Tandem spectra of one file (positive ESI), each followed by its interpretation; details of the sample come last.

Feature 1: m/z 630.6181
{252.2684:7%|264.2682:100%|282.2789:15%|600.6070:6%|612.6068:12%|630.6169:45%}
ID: The ion is C42H80NO2+. Class: Sphingolipids. Eluted at 532 s. Energy setting: 23.
Fragment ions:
252.2684 = C17H34N+
264.2682 = C18H34N+
282.2789 = C18H36NO+
600.6070 = C41H78NO+
612.6068 = C42H78NO+
630.6169 = C42H80NO2+ (precursor)

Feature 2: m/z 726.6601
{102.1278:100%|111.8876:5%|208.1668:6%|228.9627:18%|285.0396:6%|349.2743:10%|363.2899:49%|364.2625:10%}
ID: Best ion formula, uncertain: C44H88NO6+. Eluted at 535 s. Energy setting: 23.
Fragment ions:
349.2743 = C22H37O3+
363.2899 = C23H39O3+

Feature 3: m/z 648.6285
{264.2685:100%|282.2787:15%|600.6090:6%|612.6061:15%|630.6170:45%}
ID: Fragments are those of a ceramide. Mass fits Cer 18:1;O2/24:1, C42H81NO3, as [M+H]+. Double-bond positions are not determined. Eluted at 532 s. Energy setting: 23.
Fragment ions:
264.2685 = C18H34N+
282.2787 = C18H36NO+
600.6090 = C41H78NO+
612.6061 = C42H78NO+
630.6170 = C42H80NO2+

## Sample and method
Source: Homo sapiens
Instrument: Thermo Orbitrap Exploris 240
Study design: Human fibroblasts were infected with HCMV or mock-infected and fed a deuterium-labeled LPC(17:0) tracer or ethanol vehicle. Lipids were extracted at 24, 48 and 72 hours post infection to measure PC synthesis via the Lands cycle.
Run details: material: cultured fibroblast cells; time: 48 hours post infection; strain: HFF-hTERT fibroblasts; treatment: mock infection; chromatography: Reversed phase; Phenomenex Kinetex C18 (100 x 2.1mm,2.6um)
Study: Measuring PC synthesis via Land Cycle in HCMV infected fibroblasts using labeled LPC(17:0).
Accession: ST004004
